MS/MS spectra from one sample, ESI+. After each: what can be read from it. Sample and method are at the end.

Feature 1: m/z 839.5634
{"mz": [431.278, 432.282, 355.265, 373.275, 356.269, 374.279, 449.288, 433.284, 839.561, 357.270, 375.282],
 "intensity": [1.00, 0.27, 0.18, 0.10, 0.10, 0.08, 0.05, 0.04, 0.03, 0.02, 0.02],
 "assignment": ["", "", "C24H35O2+", "", "", "", "", "", "C48H80NaO10+ precursor", "", ""]}
Interpretation: Composition C48H80NaO10+; not identified further. Observed at 5.2 min.

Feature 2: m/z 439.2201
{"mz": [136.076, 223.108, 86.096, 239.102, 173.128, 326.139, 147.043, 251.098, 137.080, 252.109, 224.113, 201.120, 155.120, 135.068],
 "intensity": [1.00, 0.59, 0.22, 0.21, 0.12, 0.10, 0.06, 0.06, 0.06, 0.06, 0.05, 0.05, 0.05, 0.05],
 "assignment": ["C8H10NO+", "C11H15N2O3+", "C5H12N+", "", "C8H17N2O2+", "C19H20NO4+", "", "C7H15N4O6+", "", "C9H18NO7+", "", "", "", ""]}
Interpretation: Likely formula C20H30N4O7 ([M+H]+, ion C20H31N4O7+). Observed at 1.1 min.
Candidates for C20H30N4O7 [M+H]+, with the chance of each: CC(C)CC(N)C(=O)NC(CO)C(=O)NC(Cc1ccc(O)cc1)C(=O)NCC(=O)O (in silico): 0.11 | CCC(C)C(N)C(=O)NC(CO)C(=O)NC(Cc1ccc(O)cc1)C(=O)NCC(=O)O (in silico): 0.06 | not listed: 0.83

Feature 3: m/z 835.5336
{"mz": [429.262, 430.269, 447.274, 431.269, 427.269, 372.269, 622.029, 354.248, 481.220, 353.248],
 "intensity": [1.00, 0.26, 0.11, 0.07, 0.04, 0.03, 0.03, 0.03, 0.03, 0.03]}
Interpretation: Composition C48H76NaO10+; not identified further. Likely class: Steroids and steroid derivatives. Observed at 4.9 min.

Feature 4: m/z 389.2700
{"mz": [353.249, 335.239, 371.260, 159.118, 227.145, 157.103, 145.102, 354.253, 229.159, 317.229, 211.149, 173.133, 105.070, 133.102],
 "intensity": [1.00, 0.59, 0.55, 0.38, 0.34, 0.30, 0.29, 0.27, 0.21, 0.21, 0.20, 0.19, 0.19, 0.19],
 "assignment": ["C24H33O2+", "C24H31O+", "C24H35O3+", "C12H15+", "C16H19O+", "C12H13+", "C11H13+", "", "C16H21O+", "C24H29+", "C16H19+", "C13H17+", "C8H9+", "C10H13+"]}
Interpretation: C24H40O6, seen as [M+H-2H2O]+. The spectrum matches 3alpha,6beta,7beta,12alpha-Tetrahydroxy-5beta-cholan-24-oic Acid, CC(CCC(=O)O)C1CCC2C3C(O)C(O)C4CC(O)CCC4(C)C3CC(O)C12C (MSI level 2). Could also be 2b-Hydroxycholate (CC(CCC(=O)O)C1CCC2C3C(O)CC4CC(O)C(O)CC4(C)C3CC(O)C12C). Observed at 4.6 min.

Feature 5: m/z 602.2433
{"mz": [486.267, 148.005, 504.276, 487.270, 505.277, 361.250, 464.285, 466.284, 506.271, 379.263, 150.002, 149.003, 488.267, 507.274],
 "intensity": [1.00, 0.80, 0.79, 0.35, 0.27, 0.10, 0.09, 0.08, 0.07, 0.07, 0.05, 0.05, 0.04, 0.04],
 "assignment": ["", "", "C26H43NNaO5S+", "", "", "", "", "", "C25H41NNaO8+", "", "", "C6H6NaOS+", "", ""]}
Interpretation: C26H45NO9S2, [M+Na]+, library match (level 2). SMILES CC(CCC(=O)NCCS(=O)(=O)O)C1CCC2C3CCC4CC(OS(=O)(=O)O)CCC4(C)C3CC(O)C12C Ambiguous: CC(CCC(=O)NCCS(=O)(=O)O)C1CCC2C3C(O)CC4CC(OS(=O)(=O)O)CCC4(C)C3CCC12C fits too. Observed at 4.3 min.

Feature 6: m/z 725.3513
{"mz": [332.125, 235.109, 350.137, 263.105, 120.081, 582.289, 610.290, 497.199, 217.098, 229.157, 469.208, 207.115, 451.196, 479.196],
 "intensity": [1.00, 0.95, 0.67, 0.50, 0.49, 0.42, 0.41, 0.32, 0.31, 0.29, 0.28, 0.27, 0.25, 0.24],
 "assignment": ["C16H18N3O5+", "C12H15N2O3+", "C16H20N3O6+", "", "C8H10N+", "", "C31H40N5O8+", "C20H29N6O9+", "C12H13N2O2+", "C11H21N2O3+", "", "", "", ""]}
Interpretation: Likely formula C36H48N6O10 ([M+H]+, ion C36H49N6O10+). Observed at 4.1 min.

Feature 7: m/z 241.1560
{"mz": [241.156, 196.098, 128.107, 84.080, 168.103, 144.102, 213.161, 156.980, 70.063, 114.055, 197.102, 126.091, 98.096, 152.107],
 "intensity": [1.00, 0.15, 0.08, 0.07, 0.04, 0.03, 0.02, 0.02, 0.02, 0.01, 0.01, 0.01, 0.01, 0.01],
 "assignment": ["C12H21N2O3+ precursor", "C10H14NO3+", "C7H14NO+", "C5H10N+", "C9H14NO2+", "C7H14NO2+", "C11H21N2O2+", "", "", "C5H8NO2+", "", "C7H12NO+", "C6H12N+", "C9H14NO+"]}
Interpretation: Composition C12H21N2O3+; not identified further. Observed at 0.3 min.

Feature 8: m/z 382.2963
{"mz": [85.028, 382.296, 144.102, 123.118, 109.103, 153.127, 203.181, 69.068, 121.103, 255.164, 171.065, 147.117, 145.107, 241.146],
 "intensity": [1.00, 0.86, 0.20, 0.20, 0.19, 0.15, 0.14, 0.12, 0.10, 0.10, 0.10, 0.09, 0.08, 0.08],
 "assignment": ["C4H5O2+", "C22H40NO4+ precursor", "C7H14NO2+", "C9H15+", "C8H13+", "", "C15H23+", "", "C9H13+", "", "C8H11O4+", "C11H15+", "", "C13H21O4+"]}
Interpretation: Composition C22H40NO4+; not identified further. Observed at 5.5 min.

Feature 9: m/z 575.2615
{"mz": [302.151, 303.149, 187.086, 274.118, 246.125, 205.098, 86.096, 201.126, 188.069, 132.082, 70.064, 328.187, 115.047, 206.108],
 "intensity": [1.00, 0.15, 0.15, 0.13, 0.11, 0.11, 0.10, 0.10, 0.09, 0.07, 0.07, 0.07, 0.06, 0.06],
 "assignment": ["C16H20N3O3+", "C20H19N2O+", "C11H11N2O+", "", "C13H16N3O2+", "C11H13N2O2+", "C5H12N+", "", "", "C9H10N+", "", "C15H26N3O5+", "", ""]}
Interpretation: Likely formula C30H34N6O6 ([M+H]+, ion C30H35N6O6+). Likely class: Polypeptides. Observed at 3.8 min.
Candidates for C30H34N6O6 [M+H]+, with the chance of each: NC(CO)C(=O)NC(Cc1c[nH]c2ccccc12)C(=O)N1CCCC1C(=O)NC(Cc1c[nH]c2ccccc12)C(=O)O (in silico): 0.18 | NC(Cc1c[nH]c2ccccc12)C(=O)NC(CO)C(=O)N1CCCC1C(=O)NC(Cc1c[nH]c2ccccc12)C(=O)O (in silico): 0.05 | not listed: 0.77

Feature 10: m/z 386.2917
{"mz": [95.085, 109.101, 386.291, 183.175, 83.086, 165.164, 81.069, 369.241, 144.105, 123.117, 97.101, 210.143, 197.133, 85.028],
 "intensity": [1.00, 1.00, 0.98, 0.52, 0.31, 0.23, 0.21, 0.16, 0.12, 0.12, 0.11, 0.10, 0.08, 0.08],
 "assignment": ["C7H11+", "C8H13+", "C21H40NO5+ precursor", "C12H23O+", "C6H11+", "C12H21+", "C6H9+", "", "", "C9H15+", "C7H13+", "", "C15H17+", "C4H5O2+"]}
Interpretation: Composition C21H40NO5+; not identified further. Observed at 5.3 min.

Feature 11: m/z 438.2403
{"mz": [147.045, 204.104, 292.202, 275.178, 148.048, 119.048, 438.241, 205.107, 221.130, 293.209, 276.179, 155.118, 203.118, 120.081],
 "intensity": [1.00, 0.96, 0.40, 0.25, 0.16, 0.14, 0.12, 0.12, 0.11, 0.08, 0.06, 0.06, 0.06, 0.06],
 "assignment": ["C9H7O2+", "C12H14NO2+", "C16H26N3O2+", "C16H23N2O2+", "", "C6H5N3+•", "C25H32N3O4+ precursor", "", "C12H17N2O2+", "", "", "", "C12H15N2O+", ""]}
Interpretation: C25H31N3O4, [M+H]+: Dicoumaroyl Spermidine or an isomer (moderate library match). O=C(C=Cc1ccc(O)cc1)NCCCCNCCCNC(=O)C=Cc1ccc(O)cc1. Observed at 3.3 min.

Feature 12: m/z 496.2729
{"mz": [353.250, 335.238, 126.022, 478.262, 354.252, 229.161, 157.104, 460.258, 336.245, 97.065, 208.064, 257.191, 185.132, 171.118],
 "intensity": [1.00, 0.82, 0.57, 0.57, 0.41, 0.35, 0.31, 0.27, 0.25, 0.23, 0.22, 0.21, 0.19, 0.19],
 "assignment": ["", "C24H31O+", "C2H8NO3S+", "C26H40NO5S+", "", "C13H25OS+", "", "", "C24H32O+•", "C6H9O+", "C7H14NO4S+", "C18H25O+", "C14H17+", "C13H15+"]}
Interpretation: Likely formula C26H41NO6S ([M+H]+, ion C26H42NO6S+). Observed at 4.2 min.
Candidates for C26H41NO6S [M+H]+, with the chance of each: CC(CCC(=O)NCCS(=O)(=O)O)C1CCC2C3C(O)CC4=CC(=O)CCC4(C)C3CCC12C: 0.17 | CC(CCC(=O)NCCS(=O)(=O)O)C1CCC2C3CCC4CC(=O)CCC4(C)C3=CC(O)C12C (in silico): 0.04 | not listed: 0.79

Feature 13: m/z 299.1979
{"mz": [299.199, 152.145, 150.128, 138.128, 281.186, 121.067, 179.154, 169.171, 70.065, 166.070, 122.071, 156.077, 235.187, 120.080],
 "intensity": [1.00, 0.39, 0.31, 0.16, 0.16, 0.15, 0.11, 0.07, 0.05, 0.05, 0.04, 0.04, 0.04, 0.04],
 "assignment": ["C15H27N2O4+ precursor", "C10H18N+", "C10H16N+", "C9H16N+", "C15H25N2O3+", "", "C11H19N2+", "C10H21N2+", "C4H8N+", "", "", "", "", ""]}
Interpretation: Likely formula C15H26N2O4 ([M+H]+, ion C15H27N2O4+). Likely class: Quinolizidines. Observed at 0.4 min.
Candidates for C15H26N2O4 [M+H]+, with the chance of each: O=C(O)CCC(O)C(=O)NCC1CCCN2CCCCC12 (in silico): 0.16 | O=C(CC(O)CO)C(=O)NCC1CCCN2CCCCC12 (in silico): 0.03 | not listed: 0.81

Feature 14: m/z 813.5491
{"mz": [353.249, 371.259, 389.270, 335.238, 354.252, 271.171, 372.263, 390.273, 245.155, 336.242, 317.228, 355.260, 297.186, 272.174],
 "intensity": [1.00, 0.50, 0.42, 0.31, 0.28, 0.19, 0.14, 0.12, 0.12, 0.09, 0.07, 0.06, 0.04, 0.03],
 "assignment": ["C24H33O2+", "C24H35O3+", "C24H37O4+", "C24H31O+", "", "C18H23O2+", "", "", "C16H21O2+", "", "C24H29+", "", "", ""]}
Interpretation: Composition C48H77O10+; not identified further. Observed at 4.8 min.

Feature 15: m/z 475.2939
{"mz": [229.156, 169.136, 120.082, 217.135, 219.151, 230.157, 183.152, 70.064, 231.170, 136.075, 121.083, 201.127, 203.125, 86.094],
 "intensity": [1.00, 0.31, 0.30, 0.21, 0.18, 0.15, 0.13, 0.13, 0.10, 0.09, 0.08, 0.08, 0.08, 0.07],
 "assignment": ["C11H21N2O3+", "", "C8H10N+", "C13H17N2O+", "C13H19N2O+", "", "", "C4H8N+", "C11H23N2O3+", "C8H10NO+", "", "C14H17O+", "", ""]}
Interpretation: Likely formula C25H38N4O5 ([M+H]+, ion C25H39N4O5+). Observed at 3.7 min.
Candidates for C25H38N4O5 [M+H]+, with the chance of each: CCC(C)C(NC(=O)C1CCCN1C(=O)C(Cc1ccccc1)NC(=O)C(N)C(C)C)C(=O)O (in silico): 0.12 | CC(C)CC(NC(=O)C1CCCN1C(=O)C(Cc1ccccc1)NC(=O)C(N)C(C)C)C(=O)O (in silico): 0.05 | not listed: 0.83

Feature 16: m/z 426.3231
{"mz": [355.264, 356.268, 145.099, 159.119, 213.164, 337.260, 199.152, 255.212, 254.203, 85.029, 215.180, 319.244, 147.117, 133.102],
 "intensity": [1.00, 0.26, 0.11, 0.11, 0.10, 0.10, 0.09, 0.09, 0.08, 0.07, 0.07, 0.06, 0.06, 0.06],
 "assignment": ["C24H35O2+", "", "", "", "C16H21+", "", "", "", "", "C4H5O2+", "C16H23+", "", "C11H15+", "C10H13+"]}
Interpretation: cholic acid, CC(CCC(=O)O)C1CCC2C3C(O)CC4CC(O)CCC4(C)C3CC(O)C12C or a close isomer (C24H40O5, [M+NH4]+). Likely class: Steroids and steroid derivatives. Observed at 5.2 min.
Candidates for C24H40O5 [M+NH4]+, with the chance of each: cholic acid, CC(CCC(=O)O)C1CCC2C3C(O)CC4CC(O)CCC4(C)C3CC(O)C12C: 0.41 | CC(CCC(=O)O)C1C(O)CC2C3C(O)CC4CCCCC4(C)C3CC(O)C21C: 0.06 | CC(CCC(=O)O)C1CC(O)C2C3CCC4CC(O)CCC4(C)C3C(O)CC12C: 0.06 | avicholic acid, CC(CCC(=O)O)C1C(O)CC2C3C(O)CC4CC(O)CCC4(C)C3CCC21C: 0.05 | CC(CCC(=O)O)C1CCC2C3C(O)CC4CC(O)CCC4(C)C3C(O)CC12C: 0.03 | not listed: 0.39

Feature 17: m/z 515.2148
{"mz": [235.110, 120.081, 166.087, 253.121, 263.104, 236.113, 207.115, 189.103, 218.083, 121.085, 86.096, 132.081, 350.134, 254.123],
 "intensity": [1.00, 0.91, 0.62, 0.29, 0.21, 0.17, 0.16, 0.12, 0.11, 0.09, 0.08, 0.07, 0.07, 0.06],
 "assignment": ["C12H15N2O3+", "C8H10N+", "C9H12NO2+", "C12H17N2O4+", "C13H15N2O4+", "", "C11H15N2O2+", "C11H13N2O+", "C12H12NO3+", "", "C5H12N+", "C9H10N+", "C16H20N3O6+", ""]}
Interpretation: Likely formula C25H30N4O8 ([M+H]+, ion C25H31N4O8+). Observed at 3.4 min.
Candidates for C25H30N4O8 [M+H]+, with the chance of each: NC(CC(=O)O)C(=O)NC(Cc1ccccc1)C(=O)NC(CO)C(=O)NC(Cc1ccccc1)C(=O)O (in silico): 0.17 | NC(Cc1ccccc1)C(=O)NC(CC(=O)O)C(=O)NC(CO)C(=O)NC(Cc1ccccc1)C(=O)O (in silico): 0.05 | not listed: 0.78

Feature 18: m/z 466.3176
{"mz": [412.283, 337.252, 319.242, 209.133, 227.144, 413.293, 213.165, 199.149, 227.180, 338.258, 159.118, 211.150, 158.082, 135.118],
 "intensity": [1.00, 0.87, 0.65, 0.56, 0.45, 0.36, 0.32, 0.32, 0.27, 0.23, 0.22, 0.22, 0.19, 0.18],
 "assignment": ["", "C24H33O+", "C24H31+", "C16H17+", "C16H19O+", "", "C16H21+", "C15H19+", "C17H23+", "", "C12H15+", "C16H19+", "C7H12NO3+", "C10H15+"]}
Interpretation: Tentative: glycocholic acid (C26H43NO6, [M+H]+), C12CCC(C(C)CCC(O)=NCC(=O)O)C1(C)C(O)CC1C2C(O)CC2CC(O)CCC21C, or a close isomer. Observed at 4.8 min.

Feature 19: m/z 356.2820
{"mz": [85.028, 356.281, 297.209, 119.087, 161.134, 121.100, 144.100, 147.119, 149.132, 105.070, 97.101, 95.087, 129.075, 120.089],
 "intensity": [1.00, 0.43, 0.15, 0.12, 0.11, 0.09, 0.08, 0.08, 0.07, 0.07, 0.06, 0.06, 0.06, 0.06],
 "assignment": ["C4H5O2+", "C20H38NO4+ precursor", "C17H29O4+", "", "C12H17+", "", "", "", "C11H17+", "C8H9+", "C7H13+", "C7H11+", "", ""]}
Interpretation: Composition C20H38NO4+; not identified further. Observed at 5.4 min.

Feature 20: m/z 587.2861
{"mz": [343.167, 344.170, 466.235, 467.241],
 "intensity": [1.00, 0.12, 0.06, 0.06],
 "assignment": ["C19H23N2O4+", "", "C26H32N3O5+", ""]}
Interpretation: Likely formula C33H38N4O6 ([M+H]+, ion C33H39N4O6+). Observed at 4.1 min.
Candidates for C33H38N4O6 [M+H]+, with the chance of each: C=CC1=C(C)C(Cc2[nH]c(C=C3N=C(CC4NC(=O)C(C)=C4C=C)C(C)=C3CCC(=O)O)c(CCC(=O)O)c2C)NC1=O (in silico): 0.13 | not listed: 0.87

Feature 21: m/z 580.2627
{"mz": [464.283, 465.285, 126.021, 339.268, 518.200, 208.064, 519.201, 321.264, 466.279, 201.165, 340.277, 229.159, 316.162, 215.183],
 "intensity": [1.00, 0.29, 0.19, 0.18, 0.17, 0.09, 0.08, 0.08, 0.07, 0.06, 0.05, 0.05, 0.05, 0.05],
 "assignment": ["", "", "", "C24H35O+", "C24H38O8S2+•", "C7H14NO4S+", "", "", "", "C15H21+", "", "C16H21O+", "C11H26NO9+", "C13H27S+"]}
Interpretation: Composition C26H46NO9S2+; not identified further. Observed at 4.3 min.

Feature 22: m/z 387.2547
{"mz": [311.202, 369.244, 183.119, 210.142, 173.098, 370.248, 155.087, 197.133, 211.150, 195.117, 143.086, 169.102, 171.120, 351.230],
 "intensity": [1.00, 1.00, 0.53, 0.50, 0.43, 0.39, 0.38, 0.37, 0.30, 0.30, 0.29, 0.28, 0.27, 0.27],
 "assignment": ["C21H27O2+", "C24H33O3+", "C14H15+", "C16H18+•", "", "", "C12H11+", "C15H17+", "C16H19+", "C15H15+", "C11H11+", "C13H13+", "", ""]}
Interpretation: Composition C24H35O4+; not identified further. Observed at 5.3 min.
Candidates, with the chance of each: 12alpha-hydroxy-3-oxochola-4,6-dien-24-oate, CC(CCC(=O)O)C1CCC2C3C=CC4=CC(=O)CCC4(C)C3CC(O)C12C as [M+H]+: 0.30 | 7alpha,12alpha-dihydroxy-3-oxochol-4-en-24-oate, CC(CCC(=O)O)C1CCC2C3C(O)CC4=CC(=O)CCC4(C)C3CC(O)C12C as [M+H-H2O]+: 0.05 | not listed: 0.65

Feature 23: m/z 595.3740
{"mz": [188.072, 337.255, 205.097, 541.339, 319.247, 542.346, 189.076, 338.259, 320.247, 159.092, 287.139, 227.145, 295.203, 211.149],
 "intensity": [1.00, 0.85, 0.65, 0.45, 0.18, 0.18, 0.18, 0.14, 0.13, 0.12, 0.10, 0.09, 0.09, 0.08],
 "assignment": ["C11H10NO2+ (*C(Cc1c[nH]c2ccccc12)C(=O)O)", "C24H33O+", "C11H13N2O2+ (*NC(Cc1c[nH]c2ccccc12)C(=O)O)", "C32H47NO6+•", "C17H35O5+", "", "", "", "", "C10H11N2+ tryptophan immonium", "C16H19N2O3+ (*C(C)CCC(=O)NC(Cc1c[nH]c2ccccc12)C(=O)O)", "C16H19O+", "C16H27N2O3+", "C16H19+"]}
Interpretation: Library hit: Trp-CA; C35H50N2O6; [M+H]+; CC(CCC(=O)NC(Cc1c[nH]c2ccccc12)C(=O)O)C1CCC2C3C(O)CC4CC(O)CCC4(C)C3CC(O)C12C. Observed at 5.5 min.

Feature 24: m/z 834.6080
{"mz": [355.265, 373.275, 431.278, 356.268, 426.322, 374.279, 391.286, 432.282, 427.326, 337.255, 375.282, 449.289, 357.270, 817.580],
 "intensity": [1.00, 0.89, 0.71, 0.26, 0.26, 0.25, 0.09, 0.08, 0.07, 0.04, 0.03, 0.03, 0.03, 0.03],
 "assignment": ["C24H35O2+", "C24H37O3+", "C26H39O5+", "", "C24H44NO5+", "", "C24H39O4+", "", "", "", "", "", "", ""]}
Interpretation: Composition C48H84NO10+; not identified further. Likely class: Steroids and steroid derivatives. Observed at 5.2 min.

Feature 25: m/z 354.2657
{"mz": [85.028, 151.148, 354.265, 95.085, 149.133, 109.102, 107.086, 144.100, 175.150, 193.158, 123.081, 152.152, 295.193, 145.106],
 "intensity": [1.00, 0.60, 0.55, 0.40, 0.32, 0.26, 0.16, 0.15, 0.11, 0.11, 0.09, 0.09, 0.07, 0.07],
 "assignment": ["C4H5O2+", "C11H19+", "C20H36NO4+ precursor", "C7H11+", "C11H17+", "C8H13+", "C8H11+", "", "", "C13H21O+", "C8H11O+", "", "C17H27O4+", ""]}
Interpretation: Composition C20H36NO4+; not identified further. Observed at 5.0 min.

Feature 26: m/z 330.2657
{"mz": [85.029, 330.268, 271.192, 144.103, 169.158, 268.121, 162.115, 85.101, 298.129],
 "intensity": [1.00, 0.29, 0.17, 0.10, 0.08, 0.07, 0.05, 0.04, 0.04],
 "assignment": ["C4H5O2+", "C18H36NO4+ precursor", "C15H27O4+", "C7H14NO2+", "C11H21O+", "", "", "C6H13+", ""]}
Interpretation: Lipid: CAR 11:0 (C18H35NO4, [M+H]+). Observed at 5.1 min.

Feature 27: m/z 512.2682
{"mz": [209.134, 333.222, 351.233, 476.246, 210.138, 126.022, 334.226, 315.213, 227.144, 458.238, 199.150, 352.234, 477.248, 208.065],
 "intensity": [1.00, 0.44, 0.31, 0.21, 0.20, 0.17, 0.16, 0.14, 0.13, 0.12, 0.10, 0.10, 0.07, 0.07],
 "assignment": ["C16H17+", "C24H29O+", "C24H31O2+", "C26H38NO5S+", "", "C2H8NO3S+", "", "C24H27+", "C16H19O+", "C26H36NO4S+", "C15H19+", "", "", "C7H14NO4S+"]}
Interpretation: Likely formula C26H41NO7S ([M+H]+, ion C26H42NO7S+). Observed at 3.9 min.
Candidates for C26H41NO7S [M+H]+, with the chance of each: CC(CCC(=O)NCCS(=O)(=O)O)C1CCC2C3C(O)CC4=CC(=O)CCC4(C)C3CC(O)C12C (in silico): 0.11 | not listed: 0.89

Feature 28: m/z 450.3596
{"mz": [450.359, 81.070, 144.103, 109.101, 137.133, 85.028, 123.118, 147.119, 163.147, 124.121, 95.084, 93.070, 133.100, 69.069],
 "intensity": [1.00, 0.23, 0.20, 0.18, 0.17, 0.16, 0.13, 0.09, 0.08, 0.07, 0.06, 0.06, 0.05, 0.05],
 "assignment": ["C27H48NO4+ precursor", "C6H9+", "C7H14NO2+", "C8H13+", "C10H17+", "C4H5O2+", "C9H15+", "", "", "", "", "C7H9+", "", "C5H9+"]}
Interpretation: Composition C27H48NO4+; not identified further. Observed at 6.6 min.

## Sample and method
Species: Acinonyx jubatus
MS platform: maXis
Run details: health: healthy; material: feces
Dataset: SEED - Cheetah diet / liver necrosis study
Keywords: cheetah, liver, diet, food, fecal
MassIVE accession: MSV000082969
